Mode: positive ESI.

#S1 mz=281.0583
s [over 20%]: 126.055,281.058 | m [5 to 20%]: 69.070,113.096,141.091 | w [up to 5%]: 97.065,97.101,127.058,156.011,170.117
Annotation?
Ion C12H13N2O4S+; neutral C12H12N2O4S, RDBE 8; structure open. It comes off at 3.1 min.
Peak assignments: 69.070: C5H9+ | 126.055: C6H8NO2+ | 281.058: C12H13N2O4S+ precursor

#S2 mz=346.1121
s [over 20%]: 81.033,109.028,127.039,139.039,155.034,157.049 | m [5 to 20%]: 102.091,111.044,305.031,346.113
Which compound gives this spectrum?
Composition C14H20NO9+; not identified further. It comes off at 2.8 min.
Peak assignments: 81.033: C5H5O+ | 109.028: C6H5O2+ | 111.044: C6H7O2+ | 127.039: C6H7O3+ | 139.039: C7H7O3+ | 155.034: C7H7O4+ | 157.049: C7H9O4+ | 346.113: C14H20NO9+ precursor

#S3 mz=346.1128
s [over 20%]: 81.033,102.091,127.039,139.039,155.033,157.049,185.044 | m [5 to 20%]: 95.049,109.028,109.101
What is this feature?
Composition C14H20NO9+; not identified further. It comes off at 1.3 min.
Peak assignments: 81.033: C5H5O+ | 95.049: C6H7O+ | 109.028: C6H5O2+ | 109.101: C8H13+ | 127.039: C6H7O3+ | 139.039: C7H7O3+ | 155.033: C7H7O4+ | 157.049: C7H9O4+ | 185.044: C8H9O5+

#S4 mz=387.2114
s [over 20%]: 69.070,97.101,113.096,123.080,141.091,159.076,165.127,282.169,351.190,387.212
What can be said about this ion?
Formula only (level 4): C18H30N2O7, [M+H]+. It comes off at 2.9 min.
Peak assignments: 69.070: C5H9+ | 97.101: C7H13+ | 113.096: C7H13O+ | 123.080: C8H11O+ | 141.091: C8H13O2+ | 159.076: C6H11N2O3+ | 165.127: C11H17O+ | 282.169: C15H24NO4+ | 351.190: C18H27N2O5+ (loss of 2 H2O) | 387.212: C18H31N2O7+ precursor

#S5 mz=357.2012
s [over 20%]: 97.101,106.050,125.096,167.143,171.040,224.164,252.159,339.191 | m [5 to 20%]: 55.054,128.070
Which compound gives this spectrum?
Composition C17H29N2O6+; not identified further. It comes off at 4.1 min.
Peak assignments: 55.054: C4H7+ | 97.101: C7H13+ | 106.050: C3H8NO3+ | 125.096: C8H13O+ | 128.070: C6H10NO2+ | 167.143: C11H19O+ | 171.040: C6H7N2O4+ | 224.164: C13H22NO2+ | 252.159: C14H22NO3+ | 339.191: C17H27N2O5+ (loss of H2O)

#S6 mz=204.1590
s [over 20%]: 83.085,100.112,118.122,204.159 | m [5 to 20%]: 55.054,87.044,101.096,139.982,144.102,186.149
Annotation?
Composition C10H22NO3+; not identified further. It comes off at 2.7 min.
Peak assignments: 55.054: C4H7+ | 83.085: C6H11+ | 87.044: C4H7O2+ | 100.112: C6H14N+ | 101.096: C6H13O+ | 118.122: C6H16NO+ (loss of C4H6O2) | 144.102: C7H14NO2+ (loss of C3H8O) | 186.149: C10H20NO2+ (loss of H2O) | 204.159: C10H22NO3+ precursor

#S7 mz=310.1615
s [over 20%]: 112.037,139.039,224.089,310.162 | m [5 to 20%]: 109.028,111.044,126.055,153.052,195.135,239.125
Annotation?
Ion C14H25NNaO5+, likely [M+Na]+ of C14H25NO5; structure open. It comes off at 3.6 min.
Peak assignments: 109.028: C6H5O2+ | 111.044: C6H7O2+ | 112.037: C3H7NNaO2+ | 126.055: C6H8NO2+ | 139.039: C7H7O3+ | 153.052: C6H10NaO3+ | 195.135: C10H20NaO2+ | 224.089: C9H15NNaO4+ (loss of C5H10O) | 239.125: C11H20NaO4+ (loss of C3H5NO) | 310.162: C14H25NNaO5+ precursor

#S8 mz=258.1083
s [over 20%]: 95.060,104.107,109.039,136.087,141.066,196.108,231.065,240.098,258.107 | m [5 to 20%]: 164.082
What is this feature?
Ion C10H16N3O5+, likely [M+H]+ of C10H15N3O5; structure open. It comes off at 0.3 min.
Peak assignments: 95.060: C5H7N2+ | 109.039: C5H5N2O+ | 136.087: C7H10N3+ | 141.066: C6H9N2O2+ | 164.082: C8H10N3O+ (loss of C2H6O4) | 196.108: C9H14N3O2+ (loss of CH2O3) | 240.098: C10H14N3O4+ (loss of H2O) | 258.107: C10H16N3O5+ precursor

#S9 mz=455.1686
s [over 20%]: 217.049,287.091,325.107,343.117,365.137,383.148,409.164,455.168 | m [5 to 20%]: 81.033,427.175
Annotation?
Tentative composition C25H27O8+. It comes off at 3.2 min.
Peak assignments: 81.033: C5H5O+ | 217.049: C12H9O4+ | 287.091: C16H15O5+ | 325.107: C19H17O5+ | 343.117: C19H19O6+ | 365.137: C22H21O5+ (loss of C3H6O3) | 383.148: C22H23O6+ (loss of C3H4O2) | 409.164: C24H25O6+ (loss of CH2O2) | 427.175: C24H27O7+ (loss of CO) | 455.168: C25H27O8+ precursor

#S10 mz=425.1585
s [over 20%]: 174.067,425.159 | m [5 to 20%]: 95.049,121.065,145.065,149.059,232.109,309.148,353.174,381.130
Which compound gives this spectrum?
Composition C24H25O7+; not identified further. It comes off at 4.3 min.
Peak assignments: 95.049: C6H7O+ | 121.065: C8H9O+ | 145.065: C10H9O+ | 149.059: C9H9O2+ | 174.067: C11H10O2+• | 232.109: C14H16O3+• | 309.148: C20H21O3+ | 353.174: C22H25O4+ (loss of C2O3) | 425.159: C24H25O7+ precursor

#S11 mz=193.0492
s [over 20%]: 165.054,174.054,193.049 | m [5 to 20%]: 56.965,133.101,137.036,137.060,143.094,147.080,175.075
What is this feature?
Composition C10H9O4+; not identified further. It comes off at 2.7 min.
Peak assignments: 137.060: C8H9O2+ (loss of C2O2) | 165.054: C9H9O3+ (loss of CO) | 193.049: C10H9O4+ precursor

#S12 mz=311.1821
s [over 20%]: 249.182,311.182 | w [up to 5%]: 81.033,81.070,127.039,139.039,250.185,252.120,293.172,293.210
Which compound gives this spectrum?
Ion C15H28NaO5+, likely [M+Na]+ of C15H28O5; structure open. It comes off at 3.5 min.
Peak assignments: 249.182: C14H26NaO2+ (loss of CH2O3) | 293.172: C15H26NaO4+ (loss of H2O) | 311.182: C15H28NaO5+ precursor
Ranked candidates for C15H28O5 [M+Na]+: 3-hydroxypentadecanedioic acid, O=C(O)CCCCCCCCCCCC(O)CC(=O)O: 0.18 | not listed: 0.82

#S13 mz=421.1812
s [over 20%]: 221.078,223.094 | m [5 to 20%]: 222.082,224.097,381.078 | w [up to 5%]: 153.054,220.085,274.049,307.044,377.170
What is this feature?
Ion C20H30NaO8+, likely [M+Na]+ of C20H30O8; structure open. Class: Macrolides and analogues. It comes off at 1.7 min.
Peak assignments: 221.078: C10H14NaO4+ | 223.094: C10H16NaO4+
Ranked candidates for C20H30O8 [M+Na]+: CC(O)CC1CCC(=O)C=CC(=O)OC(CC(C)O)CCC(O)C=CC(=O)O1 (in silico): 0.17 | not listed: 0.83

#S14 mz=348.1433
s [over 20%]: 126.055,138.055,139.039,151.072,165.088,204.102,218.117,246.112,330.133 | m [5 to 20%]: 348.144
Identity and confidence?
Ion C18H22NO6+, likely [M+H]+ of C18H21NO6; structure open. It comes off at 4.1 min.
Peak assignments: 126.055: C6H8NO2+ | 138.055: C7H8NO2+ | 139.039: C7H7O3+ | 204.102: C12H14NO2+ | 218.117: C13H16NO2+ | 246.112: C14H16NO3+ | 330.133: C18H20NO5+ (loss of H2O) | 348.144: C18H22NO6+ precursor

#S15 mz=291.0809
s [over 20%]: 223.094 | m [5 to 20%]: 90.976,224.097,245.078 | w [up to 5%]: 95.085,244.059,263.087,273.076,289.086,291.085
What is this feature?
Not annotated. It comes off at 1.4 min.

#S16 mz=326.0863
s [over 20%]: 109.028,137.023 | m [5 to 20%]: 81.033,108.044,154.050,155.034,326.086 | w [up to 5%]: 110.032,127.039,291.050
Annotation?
Tentative composition C14H16NO8+. It comes off at 2.8 min.
Peak assignments: 81.033: C5H5O+ | 108.044: C6H6NO+ | 109.028: C6H5O2+ | 137.023: C7H5O3+ | 154.050: C7H8NO3+ | 155.034: C7H7O4+ | 326.086: C14H16NO8+ precursor

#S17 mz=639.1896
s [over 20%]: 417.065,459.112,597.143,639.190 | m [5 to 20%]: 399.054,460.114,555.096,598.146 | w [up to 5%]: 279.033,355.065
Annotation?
No confident match or formula. It comes off at 2.9 min.

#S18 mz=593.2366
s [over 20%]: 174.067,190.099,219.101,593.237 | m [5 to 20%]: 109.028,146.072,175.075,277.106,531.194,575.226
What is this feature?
C33H37O10+ fits the precursor and fragments; [M+H]+ of C33H36O10. Structure not assigned. It comes off at 4.6 min.
Peak assignments: 109.028: C6H5O2+ | 146.072: C10H10O+• | 174.067: C11H10O2+• | 175.075: C11H11O2+ | 190.099: C12H14O2+• | 219.101: C13H15O3+ | 277.106: C15H17O5+ | 575.226: C33H35O9+ (loss of H2O) | 593.237: C33H37O10+ precursor

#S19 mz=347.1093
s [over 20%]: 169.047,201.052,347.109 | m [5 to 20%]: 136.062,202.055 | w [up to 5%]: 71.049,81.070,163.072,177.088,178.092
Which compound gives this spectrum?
Ion C16H20NaO7+, likely [M+Na]+ of C16H20O7; structure open. It comes off at 3.4 min.
Peak assignments: 163.072: C8H12NaO2+ | 169.047: C6H10NaO4+ | 201.052: C10H10NaO3+ | 347.109: C16H20NaO7+ precursor

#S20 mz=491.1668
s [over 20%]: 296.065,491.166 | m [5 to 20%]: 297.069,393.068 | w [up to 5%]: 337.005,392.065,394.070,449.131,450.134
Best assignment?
Composition C26H28NaO8+; not identified further. Another ion of the same compound would help confirm this. It comes off at 4.1 min.
Peak assignments: 296.065: C15H13NaO5+• | 491.166: C26H28NaO8+ precursor

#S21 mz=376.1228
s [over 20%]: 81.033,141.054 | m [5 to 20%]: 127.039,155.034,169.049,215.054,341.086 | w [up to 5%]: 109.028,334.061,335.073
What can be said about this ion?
Ion C15H22NO10+, likely [M+NH4]+ of C15H18O10; structure open. It comes off at 2.8 min.
Peak assignments: 81.033: C5H5O+ | 109.028: C6H5O2+ | 127.039: C6H7O3+ | 141.054: C7H9O3+ | 155.034: C7H7O4+ | 169.049: C8H9O4+ | 215.054: C9H11O6+ | 341.086: C15H17O9+ (loss of H2O + NH3)

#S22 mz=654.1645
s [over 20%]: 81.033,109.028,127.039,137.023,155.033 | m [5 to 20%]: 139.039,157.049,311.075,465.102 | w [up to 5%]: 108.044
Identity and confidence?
Tentative composition C28H32NO17+. It comes off at 4.2 min.
Peak assignments: 81.033: C5H5O+ | 109.028: C6H5O2+ | 127.039: C6H7O3+ | 137.023: C7H5O3+ | 139.039: C7H7O3+ | 155.033: C7H7O4+ | 157.049: C7H9O4+ | 311.075: C14H15O8+ | 465.102: C21H21O12+

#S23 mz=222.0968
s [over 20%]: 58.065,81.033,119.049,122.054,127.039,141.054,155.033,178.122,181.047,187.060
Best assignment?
Composition C8H16NO6+; not identified further. It comes off at 0.4 min.
Peak assignments: 58.065: C3H8N+ | 81.033: C5H5O+ | 127.039: C6H7O3+ (loss of C2H9NO3) | 141.054: C7H9O3+ (loss of CH7NO3) | 155.033: C7H7O4+ (loss of CH9NO2) | 187.060: C8H11O5+ (loss of H2O + NH3)

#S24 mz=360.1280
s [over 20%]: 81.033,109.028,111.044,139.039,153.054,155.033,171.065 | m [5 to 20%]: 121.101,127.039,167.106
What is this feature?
Composition C15H22NO9+; not identified further. It comes off at 3.1 min.
Peak assignments: 81.033: C5H5O+ | 109.028: C6H5O2+ | 111.044: C6H7O2+ | 121.101: C9H13+ | 127.039: C6H7O3+ | 139.039: C7H7O3+ | 153.054: C8H9O3+ | 155.033: C7H7O4+ | 167.106: C10H15O2+ | 171.065: C8H11O4+

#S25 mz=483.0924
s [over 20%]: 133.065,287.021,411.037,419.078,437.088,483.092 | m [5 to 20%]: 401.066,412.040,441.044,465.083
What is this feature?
Not annotated. It comes off at 0.9 min.

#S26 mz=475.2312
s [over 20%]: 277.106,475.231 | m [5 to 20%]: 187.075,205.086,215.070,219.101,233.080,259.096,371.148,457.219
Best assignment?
Composition C26H35O8+; not identified further. It comes off at 3.9 min.
Peak assignments: 187.075: C12H11O2+ | 205.086: C12H13O3+ | 215.070: C13H11O3+ | 219.101: C13H15O3+ | 233.080: C13H13O4+ | 259.096: C15H15O4+ | 277.106: C15H17O5+ | 371.148: C21H23O6+ | 475.231: C26H35O8+ precursor

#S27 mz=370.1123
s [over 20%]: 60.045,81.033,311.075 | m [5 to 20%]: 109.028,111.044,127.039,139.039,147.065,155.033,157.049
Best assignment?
Precursor ion composition C16H20NO9+; no structure assigned. It comes off at 2.8 min.
Peak assignments: 81.033: C5H5O+ | 109.028: C6H5O2+ | 111.044: C6H7O2+ | 127.039: C6H7O3+ | 139.039: C7H7O3+ | 147.065: C6H11O4+ | 155.033: C7H7O4+ | 157.049: C7H9O4+ | 311.075: C14H15O8+ (loss of C2H5NO)

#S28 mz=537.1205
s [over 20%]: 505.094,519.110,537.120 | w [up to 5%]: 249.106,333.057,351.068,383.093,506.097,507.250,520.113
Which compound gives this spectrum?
Ion C22H26NaO14+, likely [M+Na]+ of C22H26O14; structure open. It comes off at 3.5 min.
Peak assignments: 333.057: C14H14NaO8+ | 505.094: C21H22NaO13+ (loss of CH4O) | 519.110: C22H24NaO13+ (loss of H2O) | 537.120: C22H26NaO14+ precursor

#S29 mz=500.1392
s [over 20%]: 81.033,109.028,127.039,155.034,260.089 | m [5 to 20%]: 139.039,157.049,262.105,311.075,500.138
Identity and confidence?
Ion C21H26NO13+, likely [M+NH4]+ of C21H22O13; structure open. It comes off at 3.6 min.
Peak assignments: 81.033: C5H5O+ | 109.028: C6H5O2+ | 127.039: C6H7O3+ | 139.039: C7H7O3+ | 155.034: C7H7O4+ | 157.049: C7H9O4+ | 260.089: C11H16O7+• | 311.075: C14H15O8+ | 500.138: C21H26NO13+ precursor

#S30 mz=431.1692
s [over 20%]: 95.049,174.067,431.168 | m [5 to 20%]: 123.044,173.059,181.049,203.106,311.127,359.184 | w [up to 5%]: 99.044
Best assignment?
Tentative composition C23H27O8+. It comes off at 4.3 min.
Peak assignments: 95.049: C6H7O+ | 99.044: C5H7O2+ | 123.044: C7H7O2+ | 173.059: C11H9O2+ | 174.067: C11H10O2+• | 181.049: C9H9O4+ | 203.106: C13H15O2+ | 311.127: C19H19O4+ | 359.184: C21H27O5+ (loss of C2O3) | 431.168: C23H27O8+ precursor

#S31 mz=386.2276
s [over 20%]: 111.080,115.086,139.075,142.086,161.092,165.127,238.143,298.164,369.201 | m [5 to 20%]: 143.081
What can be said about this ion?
Composition C18H32N3O6+; not identified further. It comes off at 3.1 min.
Peak assignments: 111.080: C7H11O+ | 115.086: C5H11N2O+ | 139.075: C8H11O2+ | 142.086: C7H12NO2+ | 143.081: C6H11N2O2+ | 161.092: C6H13N2O3+ | 165.127: C11H17O+ | 238.143: C13H20NO3+ | 298.164: C15H24NO5+ (loss of C3H8N2O) | 369.201: C18H29N2O6+ (loss of NH3)

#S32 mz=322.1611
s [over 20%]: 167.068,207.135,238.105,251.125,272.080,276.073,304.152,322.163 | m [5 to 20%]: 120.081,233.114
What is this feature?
Ion C15H25NNaO5+, likely [M+Na]+ of C15H25NO5; structure open. Class: Carboxylic acids and derivatives. It comes off at 4.0 min.
Peak assignments: 120.081: C8H10N+ | 167.068: C7H12NaO3+ | 207.135: C11H20NaO2+ | 233.114: C12H18NaO3+ (loss of C3H7NO2) | 238.105: C10H17NNaO4+ (loss of C5H8O) | 251.125: C12H20NaO4+ (loss of C3H5NO) | 304.152: C15H23NNaO4+ (loss of H2O) | 322.163: C15H25NNaO5+ precursor

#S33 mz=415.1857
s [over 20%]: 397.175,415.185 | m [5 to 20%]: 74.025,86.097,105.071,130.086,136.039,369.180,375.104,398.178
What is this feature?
Ion C22H27N2O6+, likely [M+H]+ of C22H26N2O6; structure open. It comes off at 3.8 min.
Peak assignments: 130.086: C6H12NO2+ | 136.039: C7H6NO2+ | 369.180: C21H25N2O4+ (loss of CH2O2) | 397.175: C22H25N2O5+ (loss of H2O) | 415.185: C22H27N2O6+ precursor

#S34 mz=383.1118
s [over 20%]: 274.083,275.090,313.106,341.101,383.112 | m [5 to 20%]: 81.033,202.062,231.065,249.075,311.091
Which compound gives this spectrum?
Composition C21H19O7+; not identified further. It comes off at 4.1 min.
Peak assignments: 81.033: C5H5O+ | 202.062: C12H10O3+• | 231.065: C13H11O4+ | 249.075: C13H13O5+ | 274.083: C15H14O5+• | 275.090: C15H15O5+ | 311.091: C18H15O5+ (loss of C3H4O2) | 313.106: C18H17O5+ (loss of C3H2O2) | 341.101: C19H17O6+ (loss of C2H2O) | 383.112: C21H19O7+ precursor

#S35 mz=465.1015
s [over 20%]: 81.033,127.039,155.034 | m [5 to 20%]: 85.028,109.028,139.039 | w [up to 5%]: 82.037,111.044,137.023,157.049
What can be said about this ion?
Tentative composition C21H21O12+. It comes off at 4.4 min.
Peak assignments: 81.033: C5H5O+ | 85.028: C4H5O2+ | 109.028: C6H5O2+ | 127.039: C6H7O3+ | 139.039: C7H7O3+ | 155.034: C7H7O4+

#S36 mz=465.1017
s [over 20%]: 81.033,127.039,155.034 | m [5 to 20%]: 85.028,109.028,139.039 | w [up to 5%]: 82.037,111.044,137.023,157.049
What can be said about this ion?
Tentative composition C21H21O12+. It comes off at 3.6 min.
Peak assignments: 81.033: C5H5O+ | 85.028: C4H5O2+ | 109.028: C6H5O2+ | 127.039: C6H7O3+ | 139.039: C7H7O3+ | 155.034: C7H7O4+

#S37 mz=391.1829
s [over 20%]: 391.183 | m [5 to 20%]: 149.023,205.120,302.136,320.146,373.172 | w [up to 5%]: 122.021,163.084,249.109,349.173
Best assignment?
Ion C18H28N2NaO6+, likely [M+Na]+ of C18H28N2O6; structure open. It comes off at 3.1 min.
Peak assignments: 122.021: C4H5NNaO2+ | 149.023: C8H5O3+ | 163.084: C7H12N2NaO+ | 205.120: C11H18NaO2+ | 249.109: C12H18NaO4+ | 302.136: C15H21NNaO4+ (loss of C3H7NO2) | 320.146: C15H23NNaO5+ (loss of C3H5NO) | 349.173: C16H26N2NaO5+ (loss of C2H2O) | 373.172: C18H26N2NaO5+ (loss of H2O) | 391.183: C18H28N2NaO6+ precursor

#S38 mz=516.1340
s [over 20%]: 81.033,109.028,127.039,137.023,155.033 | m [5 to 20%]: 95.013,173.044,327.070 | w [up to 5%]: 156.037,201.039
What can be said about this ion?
Ion C21H26NO14+, likely [M+NH4]+ of C21H22O14; structure open. It comes off at 3.0 min.
Peak assignments: 81.033: C5H5O+ | 95.013: C5H3O2+ | 109.028: C6H5O2+ | 127.039: C6H7O3+ | 137.023: C7H5O3+ | 155.033: C7H7O4+ | 173.044: C7H9O5+ | 201.039: C8H9O6+ | 327.070: C14H15O9+

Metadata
Sample origin: Alternaria
MS platform: Q Exactive
Study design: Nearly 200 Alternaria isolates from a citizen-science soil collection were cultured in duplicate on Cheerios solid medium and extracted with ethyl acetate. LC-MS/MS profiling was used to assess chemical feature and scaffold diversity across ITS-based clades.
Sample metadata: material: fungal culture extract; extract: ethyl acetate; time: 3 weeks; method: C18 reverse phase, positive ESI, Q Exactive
Study: Chemical and Genetic Fungal Diversity
